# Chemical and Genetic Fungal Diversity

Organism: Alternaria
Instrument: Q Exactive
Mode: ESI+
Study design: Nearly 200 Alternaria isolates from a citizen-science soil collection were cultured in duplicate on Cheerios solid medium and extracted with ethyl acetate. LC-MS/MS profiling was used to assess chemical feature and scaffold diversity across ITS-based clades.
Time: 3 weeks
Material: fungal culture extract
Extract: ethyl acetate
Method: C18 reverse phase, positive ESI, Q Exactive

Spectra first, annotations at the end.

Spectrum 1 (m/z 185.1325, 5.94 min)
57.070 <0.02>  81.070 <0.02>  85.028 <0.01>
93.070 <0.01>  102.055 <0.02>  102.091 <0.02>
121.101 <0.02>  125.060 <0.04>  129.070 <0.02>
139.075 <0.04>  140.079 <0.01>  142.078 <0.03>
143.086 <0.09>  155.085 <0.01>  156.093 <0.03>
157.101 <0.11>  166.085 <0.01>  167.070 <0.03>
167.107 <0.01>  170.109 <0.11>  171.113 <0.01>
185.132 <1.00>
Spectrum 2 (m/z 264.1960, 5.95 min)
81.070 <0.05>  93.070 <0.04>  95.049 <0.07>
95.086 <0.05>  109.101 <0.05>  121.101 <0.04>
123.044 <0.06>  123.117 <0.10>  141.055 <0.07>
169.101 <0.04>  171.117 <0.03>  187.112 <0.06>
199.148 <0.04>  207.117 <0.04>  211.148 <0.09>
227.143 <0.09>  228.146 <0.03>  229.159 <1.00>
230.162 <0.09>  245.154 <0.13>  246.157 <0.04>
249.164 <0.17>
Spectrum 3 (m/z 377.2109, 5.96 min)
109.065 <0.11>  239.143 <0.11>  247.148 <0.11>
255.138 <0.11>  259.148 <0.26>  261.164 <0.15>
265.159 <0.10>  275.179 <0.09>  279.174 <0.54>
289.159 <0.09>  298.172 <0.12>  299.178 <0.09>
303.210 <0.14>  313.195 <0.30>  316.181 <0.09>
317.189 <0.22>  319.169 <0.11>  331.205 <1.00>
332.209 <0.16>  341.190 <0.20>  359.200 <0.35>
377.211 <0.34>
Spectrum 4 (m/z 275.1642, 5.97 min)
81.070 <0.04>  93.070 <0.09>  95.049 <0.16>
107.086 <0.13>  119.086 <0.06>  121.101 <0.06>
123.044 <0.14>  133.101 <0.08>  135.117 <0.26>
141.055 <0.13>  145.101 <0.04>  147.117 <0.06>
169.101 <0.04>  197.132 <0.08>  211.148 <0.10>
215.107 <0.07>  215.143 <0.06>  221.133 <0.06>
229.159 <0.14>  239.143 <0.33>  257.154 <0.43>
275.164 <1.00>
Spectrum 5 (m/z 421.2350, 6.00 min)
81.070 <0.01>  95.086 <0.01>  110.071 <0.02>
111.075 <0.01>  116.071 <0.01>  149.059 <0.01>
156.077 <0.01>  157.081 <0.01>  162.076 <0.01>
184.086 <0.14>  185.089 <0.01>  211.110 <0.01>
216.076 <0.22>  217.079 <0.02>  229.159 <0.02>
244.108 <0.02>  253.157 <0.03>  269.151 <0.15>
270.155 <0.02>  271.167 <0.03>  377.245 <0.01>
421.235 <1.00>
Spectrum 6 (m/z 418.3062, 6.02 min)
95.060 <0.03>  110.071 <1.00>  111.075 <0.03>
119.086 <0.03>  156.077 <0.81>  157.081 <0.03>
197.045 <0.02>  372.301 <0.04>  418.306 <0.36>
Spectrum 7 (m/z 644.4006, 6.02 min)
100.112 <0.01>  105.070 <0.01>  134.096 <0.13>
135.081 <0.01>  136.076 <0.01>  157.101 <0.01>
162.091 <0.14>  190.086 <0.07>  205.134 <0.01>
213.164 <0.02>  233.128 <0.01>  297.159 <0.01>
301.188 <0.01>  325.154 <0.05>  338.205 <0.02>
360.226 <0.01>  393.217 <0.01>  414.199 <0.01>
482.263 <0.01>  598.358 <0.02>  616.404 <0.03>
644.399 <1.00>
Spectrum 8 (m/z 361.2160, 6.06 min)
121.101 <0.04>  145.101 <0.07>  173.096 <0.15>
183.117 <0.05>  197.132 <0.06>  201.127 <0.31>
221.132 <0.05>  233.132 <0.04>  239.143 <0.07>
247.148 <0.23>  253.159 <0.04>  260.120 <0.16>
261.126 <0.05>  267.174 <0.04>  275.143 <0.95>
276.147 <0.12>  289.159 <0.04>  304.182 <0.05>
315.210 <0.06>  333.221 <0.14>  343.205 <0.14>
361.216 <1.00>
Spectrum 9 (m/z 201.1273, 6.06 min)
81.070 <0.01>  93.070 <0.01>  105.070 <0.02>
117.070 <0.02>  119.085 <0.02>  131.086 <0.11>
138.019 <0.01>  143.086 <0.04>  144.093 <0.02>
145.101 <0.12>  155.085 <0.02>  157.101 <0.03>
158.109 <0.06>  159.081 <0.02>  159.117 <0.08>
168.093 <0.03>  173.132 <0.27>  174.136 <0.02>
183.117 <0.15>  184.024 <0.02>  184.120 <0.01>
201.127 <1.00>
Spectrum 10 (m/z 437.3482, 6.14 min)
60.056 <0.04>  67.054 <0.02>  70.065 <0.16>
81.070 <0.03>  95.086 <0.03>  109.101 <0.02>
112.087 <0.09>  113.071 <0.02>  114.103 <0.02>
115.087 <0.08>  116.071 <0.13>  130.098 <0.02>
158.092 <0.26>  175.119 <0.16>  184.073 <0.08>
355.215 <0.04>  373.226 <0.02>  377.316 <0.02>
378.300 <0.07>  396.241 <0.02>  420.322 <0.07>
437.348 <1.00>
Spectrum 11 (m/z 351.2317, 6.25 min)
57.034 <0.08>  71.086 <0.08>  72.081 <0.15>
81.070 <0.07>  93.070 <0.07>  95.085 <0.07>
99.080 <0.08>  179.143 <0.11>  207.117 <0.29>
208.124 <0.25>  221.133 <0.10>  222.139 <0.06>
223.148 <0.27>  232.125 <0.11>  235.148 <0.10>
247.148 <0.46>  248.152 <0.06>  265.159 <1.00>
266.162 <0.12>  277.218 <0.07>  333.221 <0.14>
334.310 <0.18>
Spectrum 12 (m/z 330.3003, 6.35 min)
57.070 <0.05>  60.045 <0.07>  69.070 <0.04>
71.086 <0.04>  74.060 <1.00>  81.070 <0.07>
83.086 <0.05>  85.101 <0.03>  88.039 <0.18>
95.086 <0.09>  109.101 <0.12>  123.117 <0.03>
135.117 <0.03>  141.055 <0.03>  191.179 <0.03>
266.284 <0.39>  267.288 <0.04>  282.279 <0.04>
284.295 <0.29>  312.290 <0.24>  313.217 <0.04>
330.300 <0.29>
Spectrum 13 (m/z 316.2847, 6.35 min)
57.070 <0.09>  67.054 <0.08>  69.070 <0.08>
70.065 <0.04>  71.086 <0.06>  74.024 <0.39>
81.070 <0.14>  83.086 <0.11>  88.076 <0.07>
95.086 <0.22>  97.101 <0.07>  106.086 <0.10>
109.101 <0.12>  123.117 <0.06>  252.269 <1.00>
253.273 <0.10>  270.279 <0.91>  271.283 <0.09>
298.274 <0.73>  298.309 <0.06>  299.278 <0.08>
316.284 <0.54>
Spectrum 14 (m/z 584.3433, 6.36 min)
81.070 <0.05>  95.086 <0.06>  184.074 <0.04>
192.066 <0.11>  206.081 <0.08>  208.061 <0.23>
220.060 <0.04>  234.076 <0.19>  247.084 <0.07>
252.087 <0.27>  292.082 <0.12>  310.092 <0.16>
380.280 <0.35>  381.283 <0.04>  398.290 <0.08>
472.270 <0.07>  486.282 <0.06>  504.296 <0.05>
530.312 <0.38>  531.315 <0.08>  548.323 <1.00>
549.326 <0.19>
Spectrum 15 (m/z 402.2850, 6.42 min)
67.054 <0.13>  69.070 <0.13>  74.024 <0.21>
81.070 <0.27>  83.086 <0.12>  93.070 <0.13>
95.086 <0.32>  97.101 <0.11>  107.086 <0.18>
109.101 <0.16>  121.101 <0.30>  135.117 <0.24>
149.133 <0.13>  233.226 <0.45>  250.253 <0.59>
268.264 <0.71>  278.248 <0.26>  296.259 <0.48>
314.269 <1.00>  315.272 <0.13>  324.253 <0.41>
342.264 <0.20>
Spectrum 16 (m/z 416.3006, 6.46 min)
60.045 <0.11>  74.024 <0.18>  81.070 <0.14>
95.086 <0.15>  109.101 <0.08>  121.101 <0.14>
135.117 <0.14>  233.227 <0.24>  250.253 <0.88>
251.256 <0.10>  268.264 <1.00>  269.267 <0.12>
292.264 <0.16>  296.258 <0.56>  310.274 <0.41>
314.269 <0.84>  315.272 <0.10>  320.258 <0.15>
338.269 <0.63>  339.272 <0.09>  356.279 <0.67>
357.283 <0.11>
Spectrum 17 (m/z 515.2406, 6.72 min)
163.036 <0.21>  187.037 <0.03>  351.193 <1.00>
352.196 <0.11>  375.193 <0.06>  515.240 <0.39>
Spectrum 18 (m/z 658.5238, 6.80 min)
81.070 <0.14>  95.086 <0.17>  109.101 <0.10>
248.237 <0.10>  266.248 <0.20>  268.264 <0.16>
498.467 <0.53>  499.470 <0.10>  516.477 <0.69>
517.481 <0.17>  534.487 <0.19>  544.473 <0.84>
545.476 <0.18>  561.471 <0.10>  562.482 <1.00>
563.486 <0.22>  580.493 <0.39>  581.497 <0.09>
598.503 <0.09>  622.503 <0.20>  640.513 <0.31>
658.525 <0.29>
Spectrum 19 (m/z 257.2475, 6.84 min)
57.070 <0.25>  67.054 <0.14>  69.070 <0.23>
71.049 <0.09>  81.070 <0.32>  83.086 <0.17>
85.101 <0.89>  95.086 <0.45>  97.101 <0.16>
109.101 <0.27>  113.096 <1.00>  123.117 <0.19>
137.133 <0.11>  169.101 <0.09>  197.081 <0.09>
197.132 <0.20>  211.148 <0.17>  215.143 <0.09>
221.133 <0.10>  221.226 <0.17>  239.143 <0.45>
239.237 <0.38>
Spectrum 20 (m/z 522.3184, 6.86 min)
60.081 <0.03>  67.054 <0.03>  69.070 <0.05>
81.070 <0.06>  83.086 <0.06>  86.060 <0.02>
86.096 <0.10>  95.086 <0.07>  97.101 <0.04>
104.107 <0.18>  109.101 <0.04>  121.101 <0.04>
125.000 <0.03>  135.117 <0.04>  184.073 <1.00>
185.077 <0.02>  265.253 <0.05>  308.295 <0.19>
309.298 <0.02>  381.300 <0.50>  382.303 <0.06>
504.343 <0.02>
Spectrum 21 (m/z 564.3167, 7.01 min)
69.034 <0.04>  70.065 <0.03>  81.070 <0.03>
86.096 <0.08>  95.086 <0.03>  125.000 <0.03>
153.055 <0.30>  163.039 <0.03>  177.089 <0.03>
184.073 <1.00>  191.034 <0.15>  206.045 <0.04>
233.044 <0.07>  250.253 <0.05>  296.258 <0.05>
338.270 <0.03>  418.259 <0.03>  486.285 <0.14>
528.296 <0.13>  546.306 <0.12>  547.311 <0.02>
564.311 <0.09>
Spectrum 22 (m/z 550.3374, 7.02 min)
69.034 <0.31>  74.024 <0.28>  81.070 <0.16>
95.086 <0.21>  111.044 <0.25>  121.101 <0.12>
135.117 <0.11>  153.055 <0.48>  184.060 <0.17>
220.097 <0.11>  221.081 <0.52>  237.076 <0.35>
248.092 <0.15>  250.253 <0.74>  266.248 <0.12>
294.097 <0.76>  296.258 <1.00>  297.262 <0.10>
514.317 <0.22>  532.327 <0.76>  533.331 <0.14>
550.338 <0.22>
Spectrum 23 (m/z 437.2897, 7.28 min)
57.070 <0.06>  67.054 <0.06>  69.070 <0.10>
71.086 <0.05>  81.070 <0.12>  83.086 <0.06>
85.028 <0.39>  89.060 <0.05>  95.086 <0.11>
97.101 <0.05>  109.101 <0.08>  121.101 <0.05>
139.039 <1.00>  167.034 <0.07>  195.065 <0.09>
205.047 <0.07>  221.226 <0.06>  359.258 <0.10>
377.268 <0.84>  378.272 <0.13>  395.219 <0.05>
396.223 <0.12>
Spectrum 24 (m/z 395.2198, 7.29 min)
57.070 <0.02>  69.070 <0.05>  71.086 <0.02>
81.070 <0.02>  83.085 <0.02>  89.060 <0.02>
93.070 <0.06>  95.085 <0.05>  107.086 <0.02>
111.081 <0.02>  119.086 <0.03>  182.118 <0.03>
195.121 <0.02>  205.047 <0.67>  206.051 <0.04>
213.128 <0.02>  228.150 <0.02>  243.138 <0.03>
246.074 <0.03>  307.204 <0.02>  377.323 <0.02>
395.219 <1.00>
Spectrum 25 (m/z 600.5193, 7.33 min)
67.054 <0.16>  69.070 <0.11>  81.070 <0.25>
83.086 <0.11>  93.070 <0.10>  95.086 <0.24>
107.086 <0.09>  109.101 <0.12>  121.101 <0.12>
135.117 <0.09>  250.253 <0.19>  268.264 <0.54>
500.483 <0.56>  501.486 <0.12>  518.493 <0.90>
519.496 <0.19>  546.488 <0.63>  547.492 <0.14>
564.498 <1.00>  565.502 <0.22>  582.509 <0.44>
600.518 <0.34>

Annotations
1 (185.1325): Ion formula C14H17+; adduct and structure open.
Peaks: 57.070 C4H9+; 81.070 C6H9+; 93.070 C7H9+ (C7H8 lost); 129.070 C10H9+ (C4H8 lost); 142.078 C11H10+•; 143.086 C11H11+ (C3H6 lost); 155.085 C12H11+ (C2H6 lost); 156.093 C12H12+•; 157.101 C12H13+ (C2H4 lost); 170.109 C13H14+•; 185.132 precursor
2 (264.1960): Ion C16H26NO2+, likely [M+NH4]+ of C16H22O2; structure open. Estimated probability 0.92.
Peaks: 81.070 C6H9+; 93.070 C7H9+; 95.049 C6H7O+; 95.086 C7H11+; 109.101 C8H13+; 123.044 C7H7O2+; 123.117 C9H15+; 169.101 C13H13+ (C3H13NO2 lost); 187.112 C13H15O+ (C3H11NO lost); 211.148 C16H19+ (2 H2O + NH3 lost); 229.159 C16H21O+ (H2O + NH3 lost)
3 (377.2109): Ion formula C25H29O3+; adduct and structure open. Estimated probability 0.99.
Peaks: 109.065 C7H9O+; 239.143 C17H19O+; 247.148 C19H19+; 255.138 C17H19O2+; 259.148 C20H19+; 261.164 C20H21+; 265.159 C19H21O+; 275.179 C21H23+; 279.174 C20H23O+ (C5H6O2 lost); 289.159 C21H21O+ (C4H8O2 lost); 298.172 C23H22+•; 303.210 C23H27+ (C2H2O3 lost); 313.195 C24H25+ (CH2O2 + H2O lost); 317.189 C23H25O+ (C2H4O2 lost); 319.169 C22H23O2+ (C3H6O lost); 331.205 C24H27O+ (CH2O2 lost); 341.190 C25H25O+ (2 H2O lost); 359.200 C25H27O2+ (H2O lost); 377.211 precursor
4 (275.1642): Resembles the [M+H]+ spectrum of Haageanolide (C=C1C(=O)OC2C=C(C)CCC=C(C)C(O)CC12, m/z 249.1485); the precursor differs by +C2H2. Formula C17H22O3, [M+H]+. The link is tentative.
Peaks: 81.070 C6H9+; 93.070 C7H9+; 95.049 C6H7O+; 107.086 C8H11+; 119.086 C9H11+; 133.101 C10H13+; 135.117 C10H15+; 145.101 C11H13+; 147.117 C11H15+; 169.101 C13H13+; 211.148 C16H19+ (CH2O2 + H2O lost); 215.143 C15H19O+ (C2H4O2 lost); 221.133 C17H17+ (3 H2O lost); 229.159 C16H21O+ (CH2O2 lost); 239.143 C17H19O+ (2 H2O lost); 257.154 C17H21O2+ (H2O lost); 275.164 precursor
5 (421.2350): Ion C25H34NaO4+, likely [M+Na]+ of C25H34O4; structure open.
Peaks: 81.070 C6H9+; 95.086 C7H11+; 149.059 C9H9O2+; 184.086 C11H13NaO+•; 211.110 C13H16NaO+; 216.076 C11H13NaO3+•; 229.159 C16H21O+; 253.157 C16H22NaO+; 269.151 C16H22NaO2+; 271.167 C16H24NaO2+; 377.245 C24H34NaO2+ (CO2 lost); 421.235 precursor
6 (418.3062): Ion C24H40N3O3+, likely [M+H]+ of C24H39N3O3; structure open. Class: Carboxylic acids and derivatives. Estimated probability 0.99.
Peaks: 110.071 C5H8N3+; 156.077 C6H10N3O2+; 372.301 C23H38N3O+ (CH2O2 lost); 418.306 precursor
7 (644.4006): Ion C32H55N5NaO7+, likely [M+Na]+ of C32H55N5O7; structure open. Class: Peptidomimetics. This ion alone may not settle the call.
Peaks: 100.112 C6H14N+; 105.070 C8H9+; 134.096 C9H12N+; 135.081 C9H11O+; 136.076 C8H10NO+; 157.101 C12H13+; 162.091 C10H12NO+; 190.086 C11H12NO2+; 205.134 C12H17N2O+; 213.164 C16H21+; 233.128 C13H17N2O2+; 297.159 C18H21N2O2+; 325.154 C19H21N2O3+; 338.205 C15H29N3NaO4+; 360.226 C18H31N3NaO3+; 482.263 C25H37N3NaO5+; 598.358 C30H49N5NaO6+ (C2H6O lost); 616.404 C31H55N5NaO6+ (CO lost); 644.399 precursor
8 (361.2160): Ion formula C25H29O2+; adduct and structure open.
Peaks: 145.101 C11H13+; 173.096 C12H13O+; 183.117 C14H15+; 197.132 C15H17+; 201.127 C14H17O+; 221.132 C17H17+; 233.132 C18H17+; 239.143 C17H19O+; 247.148 C19H19+; 253.159 C18H21O+; 260.120 C19H16O+•; 267.174 C19H23O+ (C6H6O lost); 275.143 C20H19O+ (C5H10O lost); 289.159 C21H21O+ (C4H8O lost); 315.210 C24H27+ (CH2O2 lost); 333.221 C24H29O+ (CO lost); 343.205 C25H27O+ (H2O lost); 361.216 precursor
9 (201.1273): Ion formula C14H17O+; adduct and structure open. Possibly an in-source product of 8.
Peaks: 105.070 C8H9+ (C6H8O lost); 117.070 C9H9+ (C5H8O lost); 119.085 C9H11+ (C5H6O lost); 131.086 C10H11+ (C4H6O lost); 143.086 C11H11+ (C3H6O lost); 145.101 C11H13+ (C3H4O lost); 155.085 C12H11+ (C2H6O lost); 157.101 C12H13+ (C2H4O lost); 158.109 C12H14+•; 159.081 C11H11O+ (C3H6 lost); 159.117 C12H15+ (C2H2O lost); 173.132 C13H17+ (CO lost); 183.117 C14H15+ (H2O lost); 201.127 precursor
10 (437.3482): C24H44N4O3, seen as [M+H]+: FA 18:2 amide of arginine.
Peaks: 67.054 C5H7+; 70.065 C4H8N+; 81.070 C6H9+; 95.086 C7H11+; 109.101 C8H13+; 112.087 C5H10N3+; 113.071 C5H9N2O+; 114.103 C5H12N3+; 115.087 C5H11N2O+; 116.071 C5H10NO2+; 130.098 C5H12N3O+; 158.092 C6H12N3O2+; 175.119 C6H15N4O2+; 377.316 C23H41N2O2+ (CH4N2O lost); 378.300 C23H40NO3+ (CH5N3 lost); 420.322 C24H42N3O3+ (NH3 lost); 437.348 precursor
11 (351.2317): Ion formula C24H31O2+; adduct and structure open. Estimated probability 0.99.
Peaks: 57.034 C3H5O+; 71.086 C5H11+; 81.070 C6H9+; 93.070 C7H9+; 95.085 C7H11+; 99.080 C6H11O+; 179.143 C12H19O+; 207.117 C16H15+; 208.124 C16H16+•; 221.133 C17H17+; 223.148 C17H19+; 232.125 C18H16+•; 235.148 C18H19+; 247.148 C19H19+; 265.159 C19H21O+ (C5H10O lost); 333.221 C24H29O+ (H2O lost)
12 (330.3003): Ion formula C19H40NO3+; adduct and structure open.
Peaks: 57.070 C4H9+; 60.045 C2H6NO+; 69.070 C5H9+; 71.086 C5H11+; 74.060 C3H8NO+; 81.070 C6H9+; 83.086 C6H11+; 88.039 C3H6NO2+; 95.086 C7H11+; 109.101 C8H13+; 266.284 C18H36N+ (CH2O2 + H2O lost); 284.295 C18H38NO+ (CH2O2 lost); 312.290 C19H38NO2+ (H2O lost); 330.300 precursor
13 (316.2847): Ion C18H38NO3+, likely [M+H]+ of C18H37NO3; structure open. Estimated probability 0.96.
Peaks: 57.070 C4H9+; 67.054 C5H7+; 69.070 C5H9+; 70.065 C4H8N+; 71.086 C5H11+; 74.024 C2H4NO2+; 81.070 C6H9+; 83.086 C6H11+; 88.076 C4H10NO+; 95.086 C7H11+; 97.101 C7H13+; 106.086 C4H12NO2+; 109.101 C8H13+; 123.117 C9H15+; 252.269 C17H34N+ (CH2O2 + H2O lost); 270.279 C17H36NO+ (CH2O2 lost); 298.274 C18H36NO2+ (H2O lost); 316.284 precursor
Structure candidates for C18H37NO3 [M+H]+, most likely first: 2-amino-3-hydroxyoctadecanoic acid, CCCCCCCCCCCCCCCC(O)C(N)C(=O)O (30%); 2-amino-18-hydroxyoctadecanoic acid, NC(CCCCCCCCCCCCCCCCO)C(=O)O (11%); 2-amino-12-hydroxyoctadecanoic acid, CCCCCCC(O)CCCCCCCCCC(N)C(=O)O (6%); something else (53%)
14 (584.3433): Best ion formula, uncertain: C30H50NO10+. Estimated probability 0.78.
Peaks: 81.070 C6H9+; 95.086 C7H11+; 192.066 C10H10NO3+; 206.081 C11H12NO3+; 208.061 C10H10NO4+; 234.076 C12H12NO4+; 252.087 C12H14NO5+; 292.082 C14H14NO6+; 310.092 C14H16NO7+; 380.280 C22H38NO4+; 398.290 C22H40NO5+; 472.270 C27H38NO6+; 504.296 C28H42NO7+ (C2H8O3 lost); 530.312 C30H44NO7+ (3 H2O lost); 548.323 C30H46NO8+ (2 H2O lost)
15 (402.2850): Ion C21H40NO6+, likely [M+H]+ of C21H39NO6; structure open. Estimated probability 0.96.
Peaks: 67.054 C5H7+; 69.070 C5H9+; 74.024 C2H4NO2+; 81.070 C6H9+; 83.086 C6H11+; 93.070 C7H9+; 95.086 C7H11+; 97.101 C7H13+; 107.086 C8H11+; 109.101 C8H13+; 135.117 C10H15+; 149.133 C11H17+; 233.226 C17H29+; 250.253 C17H32N+; 268.264 C17H34NO+; 278.248 C18H32NO+; 296.259 C18H34NO2+; 314.269 C18H36NO3+ (C3H4O3 lost); 324.253 C19H34NO3+ (C2H6O3 lost); 342.264 C19H36NO4+ (C2H4O2 lost)
16 (416.3006): Ion C22H42NO6+, likely [M+H]+ of C22H41NO6; structure open.
Peaks: 60.045 C2H6NO+; 74.024 C2H4NO2+; 81.070 C6H9+; 95.086 C7H11+; 109.101 C8H13+; 135.117 C10H15+; 233.227 C17H29+; 250.253 C17H32N+; 268.264 C17H34NO+; 292.264 C19H34NO+; 296.258 C18H34NO2+; 310.274 C19H36NO2+; 314.269 C18H36NO3+; 320.258 C20H34NO2+ (C2H8O4 lost); 338.269 C20H36NO3+ (C2H6O3 lost); 356.279 C20H38NO4+ (C2H4O2 lost)
17 (515.2406): Ion formula C30H36NaO6+; adduct and structure open. Estimated probability 0.96.
Peaks: 163.036 C7H8NaO3+; 351.193 C21H28NaO3+; 375.193 C23H28NaO3+; 515.240 precursor
18 (658.5238): Ion C37H72NO8+, likely [M+H]+ of C37H71NO8; structure open.
Peaks: 81.070 C6H9+; 95.086 C7H11+; 109.101 C8H13+; 248.237 C17H30N+; 266.248 C17H32NO+; 268.264 C17H34NO+; 498.467 C34H60NO+; 516.477 C34H62NO2+; 534.487 C34H64NO3+; 544.473 C35H62NO3+; 561.471 C32H65O7+ (C5H7NO lost); 562.482 C35H64NO4+ (C2H8O4 lost); 580.493 C35H66NO5+ (C2H6O3 lost); 598.503 C35H68NO6+ (C2H4O2 lost); 622.503 C37H68NO6+ (2 H2O lost); 640.513 C37H70NO7+ (H2O lost); 658.525 precursor
19 (257.2475): Ion C16H33O2+, likely [M+H]+ of C16H32O2; structure open.
Peaks: 57.070 C4H9+; 67.054 C5H7+; 69.070 C5H9+; 71.049 C4H7O+; 81.070 C6H9+; 83.086 C6H11+; 85.101 C6H13+; 95.086 C7H11+; 97.101 C7H13+; 109.101 C8H13+; 113.096 C7H13O+; 123.117 C9H15+; 137.133 C10H17+; 221.226 C16H29+ (2 H2O lost); 239.237 C16H31O+ (H2O lost)
20 (522.3184): Ion formula C25H49NO8P+; adduct and structure open. Class: Glycerophospholipids. Estimated probability 0.99.
Peaks: 69.070 C5H9+; 81.070 C6H9+; 83.086 C6H11+; 86.096 C5H12N+; 95.086 C7H11+; 97.101 C7H13+; 104.107 C5H14NO+; 109.101 C8H13+; 135.117 C10H15+; 184.073 C5H15NO4P+; 265.253 C18H33O+; 308.295 C20H38NO+; 381.300 C23H41O4+
21 (564.3167): The ion is best explained as C30H46NO9+.
Peaks: 69.034 C4H5O+; 86.096 C5H12N+; 153.055 C8H9O3+; 184.073 C9H12O4+•; 191.034 C10H7O4+; 206.045 C10H8NO4+; 233.044 C12H9O5+; 250.253 C17H32N+; 296.258 C18H34NO2+; 486.285 C28H40NO6+ (C2H6O3 lost); 528.296 C30H42NO7+ (2 H2O lost); 546.306 C30H44NO8+ (H2O lost); 564.311 precursor
22 (550.3374): Ion formula C30H48NO8+; adduct and structure open.
Peaks: 69.034 C4H5O+; 74.024 C2H4NO2+; 81.070 C6H9+; 95.086 C7H11+; 111.044 C6H7O2+; 135.117 C10H15+; 153.055 C8H9O3+; 184.060 C8H10NO4+; 220.097 C12H14NO3+; 221.081 C12H13O4+; 237.076 C12H13O5+; 248.092 C13H14NO4+; 250.253 C17H32N+; 266.248 C17H32NO+; 294.097 C14H16NO6+; 296.258 C18H34NO2+; 514.317 C30H44NO6+ (2 H2O lost); 532.327 C30H46NO7+ (H2O lost); 550.338 precursor
23 (437.2897): Ion C25H41O6+, likely [M+H]+ of C25H40O6; structure open. Estimated probability 0.94.
Peaks: 57.070 C4H9+; 67.054 C5H7+; 69.070 C5H9+; 71.086 C5H11+; 81.070 C6H9+; 83.086 C6H11+; 85.028 C4H5O2+; 95.086 C7H11+; 97.101 C7H13+; 109.101 C8H13+; 139.039 C7H7O3+; 167.034 C8H7O4+; 195.065 C10H11O4+; 221.226 C16H29+; 359.258 C23H35O3+ (C2H6O3 lost); 377.268 C23H37O4+ (C2H4O2 lost)
24 (395.2198): Ion C23H32NaO4+, likely [M+Na]+ of C23H32O4; structure open. Estimated probability 0.94.
Peaks: 69.070 C5H9+; 93.070 C7H9+; 95.085 C7H11+; 119.086 C9H11+; 205.047 C9H10NaO4+; 243.138 C16H19O2+; 395.219 precursor
25 (600.5193): Ion C35H70NO6+, likely [M+H]+ of C35H69NO6; structure open. Estimated probability 0.93.
Peaks: 67.054 C5H7+; 69.070 C5H9+; 81.070 C6H9+; 83.086 C6H11+; 93.070 C7H9+; 95.086 C7H11+; 107.086 C8H11+; 109.101 C8H13+; 135.117 C10H15+; 250.253 C17H32N+; 268.264 C17H34NO+; 500.483 C34H62NO+; 518.493 C34H64NO2+ (CH6O4 lost); 546.488 C35H64NO3+ (3 H2O lost); 564.498 C35H66NO4+ (2 H2O lost); 582.509 C35H68NO5+ (H2O lost); 600.518 precursor
